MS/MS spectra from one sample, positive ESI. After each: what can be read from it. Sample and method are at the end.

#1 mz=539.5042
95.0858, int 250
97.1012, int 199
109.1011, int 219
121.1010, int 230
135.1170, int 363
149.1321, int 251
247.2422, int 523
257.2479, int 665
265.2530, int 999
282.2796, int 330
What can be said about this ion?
Ion formula C34H67O4+; adduct and structure open. Likely class: Fatty Acyls. Estimated probability 1.00. Eluted at 9.4 min.
Annotated peaks: 95.0858 C7H11+ | 97.1012 C7H13+ | 109.1011 C8H13+ | 121.1010 C9H13+ | 135.1170 C10H15+ | 149.1321 C11H17+ | 247.2422 C18H31+ | 257.2479 C16H33O2+ | 265.2530 C18H33O+

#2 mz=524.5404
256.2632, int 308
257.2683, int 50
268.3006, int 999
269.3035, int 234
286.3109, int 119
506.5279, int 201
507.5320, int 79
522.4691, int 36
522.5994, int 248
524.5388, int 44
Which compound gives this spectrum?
Likely formula C34H69NO2 ([M+H]+, ion C34H70NO2+). Estimated probability 0.97. Eluted at 8.8 min.
Ranked candidates for C34H69NO2 [M+H]+: N-[(2S,3R)-3-hydroxyoctadecan-2-yl]hexadecanamide, CCCCCCCCCCCCCCCC(=O)NC(C)C(O)CCCCCCCCCCCCCCC, p=0.30 | other, p=0.70
Annotated peaks: 256.2632 C16H34NO+ | 268.3006 C18H38N+ | 286.3109 C18H40NO+ | 524.5388 C34H70NO2+ precursor

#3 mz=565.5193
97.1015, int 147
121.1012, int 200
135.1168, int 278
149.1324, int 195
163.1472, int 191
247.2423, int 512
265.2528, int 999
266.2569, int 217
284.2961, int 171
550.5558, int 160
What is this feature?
Ion formula C36H69O4+; adduct and structure open. Likely class: Fatty Acyls. Estimated probability 1.00. Eluted at 9.4 min.
Annotated peaks: 97.1015 C7H13+ | 121.1012 C9H13+ | 135.1168 C10H15+ | 149.1324 C11H17+ | 163.1472 C12H19+ | 247.2423 C18H31+ | 265.2528 C18H33O+

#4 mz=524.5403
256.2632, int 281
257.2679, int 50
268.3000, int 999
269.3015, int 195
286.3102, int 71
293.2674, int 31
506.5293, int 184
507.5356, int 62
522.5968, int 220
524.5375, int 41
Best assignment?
Likely formula C34H69NO2 ([M+H]+, ion C34H70NO2+). Estimated probability 0.98. Eluted at 8.9 min.
Ranked candidates for C34H69NO2 [M+H]+: N-[(2S,3R)-3-hydroxyoctadecan-2-yl]hexadecanamide, CCCCCCCCCCCCCCCC(=O)NC(C)C(O)CCCCCCCCCCCCCCC, p=0.30 | other, p=0.70
Annotated peaks: 256.2632 C16H34NO+ | 268.3000 C18H38N+ | 286.3102 C18H40NO+ | 506.5293 C34H68NO+ loss of H2O | 524.5375 C34H70NO2+ precursor

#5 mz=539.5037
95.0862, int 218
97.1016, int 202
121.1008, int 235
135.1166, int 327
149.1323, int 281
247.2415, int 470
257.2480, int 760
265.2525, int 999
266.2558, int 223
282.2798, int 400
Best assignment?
Ion formula C34H67O4+; adduct and structure open. Likely class: Fatty Acyls. Estimated probability 1.00. Eluted at 9.4 min.
Annotated peaks: 95.0862 C7H11+ | 97.1016 C7H13+ | 121.1008 C9H13+ | 135.1166 C10H15+ | 149.1323 C11H17+ | 247.2415 C18H31+ | 257.2480 C16H33O2+ | 265.2525 C18H33O+

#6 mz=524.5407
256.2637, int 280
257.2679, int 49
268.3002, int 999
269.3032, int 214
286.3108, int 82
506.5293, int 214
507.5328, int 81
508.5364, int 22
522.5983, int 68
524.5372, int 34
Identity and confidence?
Likely formula C34H69NO2 ([M+H]+, ion C34H70NO2+). Estimated probability 0.98. Eluted at 9.0 min.
Ranked candidates for C34H69NO2 [M+H]+: N-[(2S,3R)-3-hydroxyoctadecan-2-yl]hexadecanamide, CCCCCCCCCCCCCCCC(=O)NC(C)C(O)CCCCCCCCCCCCCCC, p=0.30 | other, p=0.70
Annotated peaks: 256.2637 C16H34NO+ | 268.3002 C18H38N+ | 286.3108 C18H40NO+ | 506.5293 C34H68NO+ loss of H2O | 524.5372 C34H70NO2+ precursor

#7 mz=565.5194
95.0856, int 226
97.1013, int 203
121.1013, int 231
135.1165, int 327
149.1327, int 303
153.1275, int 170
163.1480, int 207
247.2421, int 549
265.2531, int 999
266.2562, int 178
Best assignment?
Ion formula C36H69O4+; adduct and structure open. Likely class: Fatty Acyls. Estimated probability 1.00. Eluted at 9.4 min.
Annotated peaks: 95.0856 C7H11+ | 97.1013 C7H13+ | 121.1013 C9H13+ | 135.1165 C10H15+ | 149.1327 C11H17+ | 153.1275 C10H17O+ | 163.1480 C12H19+ | 247.2421 C18H31+ | 265.2531 C18H33O+

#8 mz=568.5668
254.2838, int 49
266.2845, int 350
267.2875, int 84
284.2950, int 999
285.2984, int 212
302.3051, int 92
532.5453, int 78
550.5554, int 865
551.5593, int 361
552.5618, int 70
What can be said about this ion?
C36H73NO3, seen as [M+H]+: Cer 36:0;O2. Belongs to ceramide. Eluted at 9.3 min.
Annotated peaks: 266.2845 C18H36N+ | 284.2950 C18H38NO+ | 302.3051 C18H40NO2+ | 532.5453 C36H70NO+ loss of 2 H2O | 550.5554 C36H72NO2+ loss of H2O

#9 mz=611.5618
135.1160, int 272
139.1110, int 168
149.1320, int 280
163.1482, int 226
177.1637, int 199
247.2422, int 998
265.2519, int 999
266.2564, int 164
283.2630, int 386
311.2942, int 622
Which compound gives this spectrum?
Tentative composition C38H75O5+. Estimated probability 0.58. Eluted at 8.9 min.
Annotated peaks: 135.1160 C10H15+ | 139.1110 C9H15O+ | 149.1320 C11H17+ | 163.1482 C12H19+ | 177.1637 C13H21+ | 247.2422 C18H31+ | 265.2519 C18H33O+ | 283.2630 C18H35O2+ | 311.2942 C20H39O2+

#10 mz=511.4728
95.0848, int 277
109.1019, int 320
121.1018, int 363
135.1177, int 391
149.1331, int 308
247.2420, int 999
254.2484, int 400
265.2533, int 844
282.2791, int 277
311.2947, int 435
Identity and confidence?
Ion formula C32H63O4+; adduct and structure open. Likely class: Fatty Acyls. Estimated probability 0.94. Eluted at 9.4 min.
Annotated peaks: 95.0848 C7H11+ | 109.1019 C8H13+ | 121.1018 C9H13+ | 135.1177 C10H15+ | 149.1331 C11H17+ | 247.2420 C18H31+ | 265.2533 C18H33O+ | 311.2947 C20H39O2+

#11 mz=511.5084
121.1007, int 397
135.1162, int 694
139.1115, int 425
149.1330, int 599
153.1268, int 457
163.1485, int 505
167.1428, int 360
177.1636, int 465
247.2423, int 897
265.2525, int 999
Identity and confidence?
Ion formula C33H67O3+; adduct and structure open. Another ion of the same compound would help confirm this. Estimated probability 0.96. Eluted at 9.7 min.
Annotated peaks: 121.1007 C9H13+ | 135.1162 C10H15+ | 139.1115 C9H15O+ | 149.1330 C11H17+ | 153.1268 C10H17O+ | 163.1485 C12H19+ | 167.1428 C11H19O+ | 177.1636 C13H21+ | 247.2423 C18H31+ | 265.2525 C18H33O+
